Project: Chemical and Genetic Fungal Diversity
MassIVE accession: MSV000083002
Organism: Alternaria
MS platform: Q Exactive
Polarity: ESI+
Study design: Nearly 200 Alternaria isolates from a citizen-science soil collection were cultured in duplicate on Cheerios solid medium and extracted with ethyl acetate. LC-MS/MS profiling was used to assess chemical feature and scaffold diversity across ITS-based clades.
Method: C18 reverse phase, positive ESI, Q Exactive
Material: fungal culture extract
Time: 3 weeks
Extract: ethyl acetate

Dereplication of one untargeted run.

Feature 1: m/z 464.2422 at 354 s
71.0491(36.8) "C4H7O+";81.0697(23.4) "C6H9+";91.0540(41.4) "C7H7+";99.0439(45.6) "C5H7O2+";
107.0853(19.6) "C8H11+";120.0805(51.6) "C8H10N+";127.0387(100.0) "C6H7O3+";143.0854(19.9) "C11H11+";
161.0959(32.7) "C11H13O+";173.1320(36.3) "C13H17+";258.1484(39.2) "C16H20NO2+";285.1844(30.1) "C19H25O2+ loss of C9H9NO3";
303.1950(37.1) "C19H27O3+ loss of C9H7NO2";320.1999(43.0) "C22H26NO+ loss of C6H8O4";338.2106(51.1) "C22H28NO2+ loss of C6H6O3";428.2212(21.7) "C28H30NO3+ loss of 2 H2O";
445.2923(20.6);446.2313(28.4) "C28H32NO4+ loss of H2O"
Call: The ion is C28H34NO5+.

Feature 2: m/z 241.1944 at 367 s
105.0697(1.9) "C8H9+ loss of C10H16";117.0696(3.5) "C9H9+ loss of C9H16";129.0696(6.3) "C10H9+ loss of C8H16";131.0852(3.8) "C10H11+ loss of C8H14";
143.0852(8.3) "C11H11+ loss of C7H14";145.1009(2.9) "C11H13+ loss of C7H12";157.1008(14.9) "C12H13+ loss of C6H12";159.1165(5.2) "C12H15+ loss of C6H10";
161.1321(2.0) "C12H17+ loss of C6H8";171.1164(23.6) "C13H15+ loss of C5H10";173.1321(3.3) "C13H17+ loss of C5H8";185.1321(15.8) "C14H17+ loss of C4H8";
198.1122(2.6);199.1155(13.0);199.1472(8.5) "C15H19+ loss of C3H6";200.1172(2.6);
213.1633(2.7) "C16H21+ loss of C2H4";241.1945(100.0) "C18H25+ (precursor)"
Call: The ion is C18H25+.
Chance of each structure for C18H24 [M+H]+: octadeca-1,3,5,7,9,11,13-heptaene, C=CC=CC=CC=CC=CC=CC=CCCCC (0.07) | none of these (0.93)

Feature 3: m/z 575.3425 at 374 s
70.0287(32.8) "C3H4NO+";120.0805(53.0) "C8H10N+";162.0910(7.8) "C10H12NO+";198.2213(100.0) "C13H28N+";
207.1124(40.8) "C11H15N2O2+";235.1072(7.2) "C12H15N2O3+";240.2316(8.3) "C15H30NO+";263.1023(6.1) "C13H15N2O4+";
267.2426(10.5) "C16H31N2O+";295.2371(6.2) "C17H31N2O2+";313.2478(70.2) "C17H33N2O3+";314.2509(7.1);
341.2424(11.6) "C18H33N2O4+";387.2994(14.9) "C24H39N2O2+ loss of C6H8N2O5";410.2639(17.3) "C21H36N3O5+ loss of C9H11NO2";415.2948(6.9) "C25H39N2O3+ loss of C5H8N2O4";
428.2741(8.9) "C21H38N3O6+ loss of C9H9NO";547.3479(7.6) "C29H47N4O6+ loss of CO"
Call: The ion is C30H47N4O7+. Likely class: Carboxylic acids and derivatives.

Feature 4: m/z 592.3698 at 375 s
70.0287(32.0) "C3H4NO+";120.0806(45.2) "C8H10N+";198.2212(78.0) "C13H28N+";207.1127(36.6) "C11H15N2O2+";
235.1075(8.9) "C12H15N2O3+";240.2321(7.5) "C15H30NO+";267.2423(10.5) "C16H31N2O+";295.2370(8.1) "C17H31N2O2+";
313.2478(100.0) "C17H33N2O3+";314.2515(9.4);341.2427(21.0) "C18H33N2O4+";387.2989(20.8) "C24H39N2O2+";
410.2636(25.6) "C21H36N3O5+ loss of C9H14N2O2";428.2745(16.5) "C21H38N3O6+ loss of C9H12N2O";529.3372(8.4) "C29H45N4O5+ loss of CH5NO2";547.3477(24.3) "C29H47N4O6+ loss of CH3NO";
557.3286(11.2);575.3407(15.9) "C30H47N4O7+ loss of NH3"
Call: Ion C30H50N5O7+, likely [M+NH4]+ of C30H46N4O7; structure open.

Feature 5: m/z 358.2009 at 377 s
81.0697(5.9) "C6H9+";95.0852(4.9) "C7H11+";109.1010(5.5) "C8H13+";135.0802(13.8) "C9H11O+";
145.1007(5.7) "C11H13+";149.1322(8.1) "C11H17+";161.0957(19.0) "C11H13O+ loss of C10H15NO3";163.1476(4.4) "C12H19+ loss of C9H9NO4";
170.1170(8.6) "C9H16NO2+ loss of C12H12O2";191.1063(100.0) "C12H15O2+ loss of C9H13NO2";192.1100(6.8);214.1067(21.2) "C10H16NO4+ loss of C11H12";
272.0800(17.3);290.0901(5.7);295.0965(6.7);317.2079(12.3);
340.2263(15.3);358.2002(4.3) "C21H28NO4+ (precursor)"
Call: The ion is C21H28NO4+. Likely class: Benzene and substituted derivatives.

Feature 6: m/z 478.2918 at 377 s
62.0602(25.7) "C2H8NO+";67.0542(14.0) "C5H7+";69.0698(11.7) "C5H9+";81.0697(19.8) "C6H9+";
83.0853(9.3) "C6H11+";93.0697(7.8) "C7H9+";95.0853(18.8) "C7H11+";107.0854(12.9) "C8H11+";
109.1010(12.2) "C8H13+";121.1009(8.8);173.0958(9.9) "C12H13O+";205.1219(11.3) "C13H17O2+";
225.1631(10.5) "C17H21+";267.1737(13.7);299.1998(11.4) "C20H27O2+ loss of C3H18NO5P";306.2783(33.8) "C20H36NO+ loss of C3H9O6P";
337.2728(100.0) "C21H37O3+ loss of C2H8NO4P";338.2759(12.7)
Call: [M+H]+ of LPE 18:2, C23H44NO7P (rule-based lipid annotation).

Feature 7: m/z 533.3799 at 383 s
194.1274(1.8);195.0988(8.7) "C9H16NaO3+";225.1092(0.8) "C10H18NaO4+";261.1820(0.8) "C15H26NaO2+";
277.1766(3.4) "C15H26NaO3+";287.1997(1.9) "C19H27O2+";318.1817(0.6);331.2232(0.5);
336.1925(0.7);345.2385(1.0) "C20H34NaO3+ loss of C10H20O3";373.2694(0.6);399.2854(2.1) "C24H40NaO3+ loss of C6H14O3";
411.2888(0.8);501.3566(0.5);514.3603(0.5);515.3691(16.1) "C30H52NaO5+ loss of H2O";
516.3727(3.0);533.3798(100.0) "C30H54NaO6+ (precursor)"
Call: Ion C30H54NaO6+, likely [M+Na]+ of C30H54O6; structure open.

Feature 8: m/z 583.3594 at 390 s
81.0697(1.5);95.0854(1.8);119.0851(2.0) "C9H11+";123.1164(1.6);
126.9997(2.3) "C3H4NaO4+";479.3505(2.1) "C32H47O3+ loss of CH5NaO4";497.3588(12.4) "C30H50NaO4+ loss of C3H2O3";498.3613(2.1);
539.3695(48.1) "C32H52NaO5+ loss of CO2";540.3729(7.1);583.3589(100.0) "C33H52NaO7+ (precursor)"
Call: Ion C33H52NaO7+, likely [M+Na]+ of C33H52O7; structure open.

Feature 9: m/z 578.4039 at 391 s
69.0698(13.7) "C5H9+";81.0698(14.8) "C6H9+";83.0854(13.5) "C6H11+";95.0853(26.3) "C7H11+";
107.0854(13.3) "C8H11+";109.1010(18.4) "C8H13+";121.1009(18.8);123.1168(16.8) "C9H15+";
127.1115(40.2) "C8H15O+";133.1011(11.6) "C10H13+";135.1166(15.6) "C10H15+";177.1636(13.7) "C13H21+";
231.1740(11.0) "C16H23O+";245.1895(62.1) "C17H25O+";257.1895(43.2) "C18H25O+";439.3559(100.0) "C30H47O2+ loss of C3H9NO5";
440.3589(13.4);578.3973(13.1) "C33H56NO7+ (precursor)"
Call: The ion is C33H56NO7+.

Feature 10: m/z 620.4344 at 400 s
57.0701(51.3) "C4H9+";87.0439(17.2) "C4H7O2+";89.0595(100.0) "C4H9O2+";121.0645(21.2) "C8H9O+";
130.0860(5.3);131.0700(5.8) "C6H11O3+";133.0857(63.6) "C6H13O3+";147.0801(12.5) "C10H11O+";
149.0958(4.0);165.0907(16.6) "C10H13O2+";177.1119(20.5) "C8H17O4+";209.1168(5.6) "C12H17O3+";
233.1895(28.3) "C16H25O+";277.2155(34.1) "C18H29O2+";321.2413(7.0) "C20H33O3+";491.2837(5.8) "C24H43O10+ loss of C8H19N";
603.4100(14.9) "C32H59O10+ loss of NH3";620.4321(10.2) "C32H62NO10+ (precursor)"
Call: The ion is C32H62NO10+.

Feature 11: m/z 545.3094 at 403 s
67.0542(16.3) "C5H7+";69.0698(17.7) "C5H9+";81.0697(22.5) "C6H9+";93.0696(18.8) "C7H9+";
95.0489(36.5) "C6H7O+";95.0853(26.5) "C7H11+";107.0853(25.3) "C8H11+";109.1010(24.2) "C8H13+";
113.0594(20.8) "C6H9O2+";121.1008(23.1);133.1009(16.5) "C10H13+";135.1165(32.8) "C10H15+";
137.0595(31.5) "C8H9O2+";147.1164(73.6) "C11H15+";161.1320(18.9) "C12H17+";299.1997(100.0) "C20H27O2+";
423.2876(54.1) "C28H39O3+ loss of C3H6O5";527.2988(18.4) "C31H43O7+ loss of H2O"
Call: Ion formula probably C31H45O8+.

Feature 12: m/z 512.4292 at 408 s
71.0491(21.3) "C4H7O+";81.0698(30.9) "C6H9+";93.0697(14.8) "C7H9+";95.0853(25.7) "C7H11+";
102.0912(27.6);107.0853(19.3) "C8H11+";109.1010(29.1) "C8H13+";121.1010(19.6);
123.1166(54.0) "C9H15+";125.0959(31.5) "C8H13O+";127.1115(48.8) "C8H15O+";135.1165(24.0) "C10H15+";
149.1323(20.7) "C11H17+";153.1270(14.1) "C10H17O+";155.1060(18.6) "C9H15O2+";227.0832(13.6);
255.2316(52.8) "C16H31O2+";312.2890(100.0) "C19H38NO2+"
Call: Ion formula probably C30H58NO5+.

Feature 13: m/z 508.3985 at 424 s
71.0491(24.9) "C4H7O+";81.0697(22.5) "C6H9+";93.0697(24.7) "C7H9+";95.0853(37.8) "C7H11+";
107.0853(38.2) "C8H11+";109.1010(37.5) "C8H13+";119.0853(20.1) "C9H11+";121.1010(37.1);
125.0958(100.0) "C8H13O+";127.1114(67.7) "C8H15O+";133.1010(23.8) "C10H13+";135.1166(27.0) "C10H15+";
147.1167(23.4) "C11H15+";155.1063(37.3) "C9H15O2+";211.1684(30.9) "C13H23O2+";437.3406(32.2) "C30H45O2+ loss of H9NO3";
455.3502(28.0) "C30H47O3+ loss of 2 H2O + NH3";473.3622(20.1) "C30H49O4+ loss of H2O + NH3"
Call: The ion is C30H54NO5+.

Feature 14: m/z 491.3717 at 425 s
67.0542(43.3) "C5H7+";69.0698(36.7) "C5H9+";71.0491(39.2);81.0697(63.5) "C6H9+";
93.0697(37.6) "C7H9+";95.0854(75.2) "C7H11+";107.0853(55.8) "C8H11+";109.1010(93.2) "C8H13+";
119.0853(40.9) "C9H11+";121.1010(65.3);125.0958(91.2);127.1115(100.0) "C8H15O+";
133.1009(34.8) "C10H13+";135.1166(36.3) "C10H15+";147.1164(38.6) "C11H15+";155.1063(49.4) "C9H15O2+";
323.2574(74.2);491.3726(40.8) "C30H51O5+ (precursor)"
Call: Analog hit: Panaxatriol | CC1(C)CCCC(C)(C2CCC3(C)C2C(O)CC2C4(C)CCC(O)C(C)(C)C4C(O)CC23C)O1 | [M+H-H2O]+ | delta +31.9898 | +O2. That gives C30H51O5+. The scaffold is a hypothesis.

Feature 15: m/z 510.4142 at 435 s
71.0490(33.2) "C4H7O+";81.0697(31.6) "C6H9+";93.0697(28.2) "C7H9+";95.0853(43.4) "C7H11+";
107.0853(40.3) "C8H11+";109.1010(73.8) "C8H13+";121.1009(36.2);123.1166(34.3) "C9H15+";
125.0958(78.6) "C8H13O+";127.1115(100.0) "C8H15O+";133.1009(38.0) "C10H13+";135.1165(31.1) "C10H15+";
147.1165(30.8) "C11H15+";149.1321(34.3) "C11H17+";151.1114(45.8) "C10H15O+";155.1063(37.0) "C9H15O2+";
159.1165(25.6) "C12H15+";183.1376(29.5) "C11H19O2+"
Call: Ion C30H56NO5+, likely [M+NH4]+ of C30H52O5; structure open.

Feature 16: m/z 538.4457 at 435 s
71.0491(20.3) "C4H7O+";81.0697(25.6) "C6H9+";95.0853(33.6) "C7H11+";107.0854(27.8) "C8H11+";
109.1010(44.4) "C8H13+";121.1011(25.7);123.1165(23.3) "C9H15+";125.0958(46.6) "C8H13O+";
127.1115(58.2) "C8H15O+";133.1009(21.8) "C10H13+";135.1166(24.1) "C10H15+";147.1165(21.4) "C11H15+";
151.1113(24.9) "C10H15O+";155.1063(31.6) "C9H15O2+";170.1535(100.0) "C10H20NO+";183.1377(24.4) "C11H19O2+";
439.3565(25.7) "C30H47O2+ loss of C2H13NO3";457.3665(31.2) "C30H49O3+ loss of C2H11NO2"
Call: Ion formula probably C32H60NO5+.

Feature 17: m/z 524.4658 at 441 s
71.0490(26.0) "C4H7O+";81.0697(41.1) "C6H9+";95.0853(57.9) "C7H11+";107.0854(37.5) "C8H11+";
109.1010(100.0) "C8H13+";121.1010(47.1);123.1165(41.8) "C9H15+";127.1114(55.8) "C8H15O+";
135.1166(58.2) "C10H15+";147.1164(25.0) "C11H15+";149.1322(42.4) "C11H17+";153.1270(36.5) "C10H17O+";
161.1320(23.5) "C12H17+";163.1477(28.5) "C12H19+";175.1476(23.0) "C13H19+";177.1635(25.7) "C13H21+";
217.1947(23.0) "C16H25+";425.3765(31.8) "C30H49O+ loss of C2H13NO3"
Call: Ion formula probably C32H62NO4+.

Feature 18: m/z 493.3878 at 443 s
71.0490(35.4) "C4H7O+";81.0697(33.2) "C6H9+";93.0697(36.5) "C7H9+";95.0853(47.0) "C7H11+";
107.0853(50.5) "C8H11+";109.1010(78.5) "C8H13+";121.1010(36.9);123.1166(36.6) "C9H15+";
125.0959(77.9);127.1115(100.0) "C8H15O+";133.1009(36.7) "C10H13+";135.1164(30.8) "C10H15+";
147.1164(28.9) "C11H15+";149.1321(34.0) "C11H17+";151.1115(38.4);155.1063(39.7) "C9H15O2+";
183.1376(31.9);457.3664(28.8) "C30H49O3+ loss of 2 H2O"
Call: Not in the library, but it fragments like Panaxadiol (CC1(C)CCCC(C)(C2CCC3(C)C2C(O)CC2C4(C)CCC(O)C(C)(C)C4CCC23C)O1) offset by +31.9898 = +O2. Formula C30H52O5, [M+H]+. Treat the relationship as a lead only.

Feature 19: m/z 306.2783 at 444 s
55.0545(1.9) "C4H7+";57.0700(1.2) "C4H9+";67.0542(2.1) "C5H7+";69.0698(3.3) "C5H9+";
81.0697(3.5) "C6H9+";83.0853(1.7) "C6H11+";93.0697(1.2) "C7H9+";95.0853(3.1) "C7H11+";
97.1012(1.0) "C7H13+";98.0599(3.9) "C5H8NO+";105.0695(1.0) "C8H9+";107.0853(1.1) "C8H11+ loss of C12H25NO";
109.1010(1.8) "C8H13+ loss of C12H23NO";113.0594(1.8);114.0628(1.2);121.1011(0.8);
208.1692(0.8) "C13H22NO+ loss of C7H14";306.2783(100.0) "C20H36NO+ (precursor)"
Call: The ion is C20H36NO+.
Chance of each structure for C20H35NO [M+H]+: 2-[(8Z,11Z)-heptadeca-8,11-dienyl]-4,5-dihydro-1,3-oxazole, CCCCCC=CCC=CCCCCCCCC1=NCCO1 (0.30) | none of these (0.70)

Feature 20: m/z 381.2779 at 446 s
67.0542(24.0) "C5H7+";69.0698(12.8) "C5H9+";81.0697(19.7) "C6H9+";93.0697(10.3) "C7H9+";
95.0853(16.0) "C7H11+";99.0801(11.5) "C6H11O+";105.0696(11.4) "C8H9+";107.0853(14.5) "C8H11+";
109.1009(100.0) "C8H13+";119.0852(22.0) "C9H11+";145.1009(15.6) "C11H13+";147.1164(12.6) "C11H15+";
159.1164(11.1) "C12H15+";177.0906(17.5) "C11H13O2+";179.1061(15.0) "C11H15O2+";201.1633(26.9) "C15H21+ loss of C11H16O2";
239.1785(10.9) "C18H23+ loss of C8H14O2";381.2774(42.3) "C26H37O2+ (precursor)"
Call: The ion is C26H37O2+. Likely class: Prenol lipids.
